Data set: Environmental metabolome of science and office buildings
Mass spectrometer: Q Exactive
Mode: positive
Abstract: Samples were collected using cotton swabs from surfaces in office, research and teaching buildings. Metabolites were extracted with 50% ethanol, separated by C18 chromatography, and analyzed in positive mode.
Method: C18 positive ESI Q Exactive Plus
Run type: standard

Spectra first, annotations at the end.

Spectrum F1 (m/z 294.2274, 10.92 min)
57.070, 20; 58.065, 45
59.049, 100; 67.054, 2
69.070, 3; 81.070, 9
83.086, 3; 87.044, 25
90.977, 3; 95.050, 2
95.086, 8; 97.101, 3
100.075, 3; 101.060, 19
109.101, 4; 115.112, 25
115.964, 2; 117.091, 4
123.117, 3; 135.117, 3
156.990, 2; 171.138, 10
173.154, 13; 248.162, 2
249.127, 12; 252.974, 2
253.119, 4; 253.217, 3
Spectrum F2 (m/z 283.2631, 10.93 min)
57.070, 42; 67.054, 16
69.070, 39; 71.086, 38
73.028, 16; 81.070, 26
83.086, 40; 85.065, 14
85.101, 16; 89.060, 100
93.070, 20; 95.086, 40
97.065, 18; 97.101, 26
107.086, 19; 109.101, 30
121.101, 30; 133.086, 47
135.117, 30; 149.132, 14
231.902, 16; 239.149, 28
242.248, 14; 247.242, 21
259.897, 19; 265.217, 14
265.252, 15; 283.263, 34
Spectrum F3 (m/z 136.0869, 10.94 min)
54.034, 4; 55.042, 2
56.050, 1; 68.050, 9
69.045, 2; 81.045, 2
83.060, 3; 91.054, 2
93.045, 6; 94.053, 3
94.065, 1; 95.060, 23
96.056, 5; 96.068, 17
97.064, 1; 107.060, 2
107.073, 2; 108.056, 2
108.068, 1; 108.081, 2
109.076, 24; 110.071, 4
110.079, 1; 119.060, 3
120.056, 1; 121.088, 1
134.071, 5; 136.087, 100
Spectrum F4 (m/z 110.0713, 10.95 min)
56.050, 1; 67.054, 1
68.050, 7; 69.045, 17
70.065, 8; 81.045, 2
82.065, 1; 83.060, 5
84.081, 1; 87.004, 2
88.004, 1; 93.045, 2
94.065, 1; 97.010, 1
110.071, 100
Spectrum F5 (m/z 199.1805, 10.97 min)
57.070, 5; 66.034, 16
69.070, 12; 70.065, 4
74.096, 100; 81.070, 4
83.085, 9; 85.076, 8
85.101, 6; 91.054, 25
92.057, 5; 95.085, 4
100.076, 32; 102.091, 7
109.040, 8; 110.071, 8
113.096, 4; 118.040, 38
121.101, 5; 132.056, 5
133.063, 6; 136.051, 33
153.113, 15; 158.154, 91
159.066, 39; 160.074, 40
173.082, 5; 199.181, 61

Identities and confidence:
F1 (294.2274): Composition C14H32NO5+; not identified further. (p = 0.92).
Peak assignments: 57.070: C4H9+; 59.049: C3H7O+; 81.070: C6H9+; 87.044: C4H7O2+; 95.086: C7H11+ (loss of C7H21NO5); 101.060: C5H9O2+ (loss of C9H23NO3); 109.101: C8H13+ (loss of C6H19NO5); 115.112: C7H15O+ (loss of C7H17NO4); 173.154: C10H21O2+ (loss of C4H11NO3)
F2 (283.2631): Composition C18H35O2+; not identified further. (p = 1.00).
Peak assignments: 57.070: C4H9+; 67.054: C5H7+; 69.070: C5H9+; 71.086: C5H11+; 73.028: C3H5O2+; 81.070: C6H9+; 83.086: C6H11+; 85.065: C5H9O+ (loss of C13H26O); 85.101: C6H13+ (loss of C12H22O2); 93.070: C7H9+ (loss of C11H26O2); 95.086: C7H11+ (loss of C11H24O2); 97.065: C6H9O+ (loss of C12H26O); 97.101: C7H13+ (loss of C11H22O2); 107.086: C8H11+ (loss of C10H24O2); 109.101: C8H13+ (loss of C10H22O2); 121.101: C9H13+ (loss of C9H22O2); 135.117: C10H15+ (loss of C8H20O2); 149.132: C11H17+ (loss of C7H18O2); 247.242: C18H31+ (loss of 2 H2O); 265.252: C18H33O+ (loss of H2O); 283.263: precursor
F3 (136.0869): Composition C7H10N3+; not identified further.
Peak assignments: 54.034: C3H4N+ (loss of C4H6N2); 56.050: C3H6N+ (loss of C4H4N2); 68.050: C4H6N+ (loss of C3H4N2); 69.045: C3H5N2+ (loss of C4H5N); 81.045: C4H5N2+ (loss of C3H5N); 83.060: C4H7N2+ (loss of C3H3N); 93.045: C5H5N2+ (loss of C2H5N); 94.053: C5H6N2+•; 94.065: C6H8N+ (loss of CH2N2); 95.060: C5H7N2+ (loss of C2H3N); 96.056: C4H6N3+ (loss of C3H4); 107.060: C6H7N2+ (loss of CH3N); 108.056: C5H6N3+ (loss of C2H4); 109.076: C6H9N2+ (loss of HCN); 110.071: C5H8N3+ (loss of C2H2); 119.060: C7H7N2+ (loss of NH3); 120.056: C6H6N3+ (loss of CH4); 136.087: precursor
F4 (110.0713): Composition C5H8N3+; not identified further. (p = 1.00).
Peak assignments: 56.050: C3H6N+ (loss of C2H2N2); 68.050: C4H6N+ (loss of CH2N2); 69.045: C3H5N2+ (loss of C2H3N); 70.065: C4H8N+ (loss of CN2); 81.045: C4H5N2+ (loss of CH3N); 83.060: C4H7N2+ (loss of HCN); 93.045: C5H5N2+ (loss of NH3); 110.071: precursor
F5 (199.1805): Composition C11H23N2O+; not identified further. Another ion of the same compound would help confirm this.
Peak assignments: 57.070: C4H9+ (loss of C7H14N2O); 66.034: C4H4N+ (loss of C7H19NO); 69.070: C5H9+ (loss of C6H14N2O); 70.065: C4H8N+ (loss of C7H15NO); 74.096: C4H12N+ (loss of C7H11NO); 81.070: C6H9+ (loss of C5H14N2O); 83.085: C6H11+ (loss of C5H12N2O); 85.076: C4H9N2+ (loss of C7H14O); 85.101: C6H13+ (loss of C5H10N2O); 91.054: C7H7+ (loss of C4H16N2O); 95.085: C7H11+ (loss of C4H12N2O); 100.076: C5H10NO+ (loss of C6H13N); 102.091: C5H12NO+ (loss of C6H11N); 113.096: C7H13O+ (loss of C4H10N2); 121.101: C9H13+ (loss of C2H10N2O); 158.154: C9H20NO+ (loss of C2H3N); 199.181: precursor
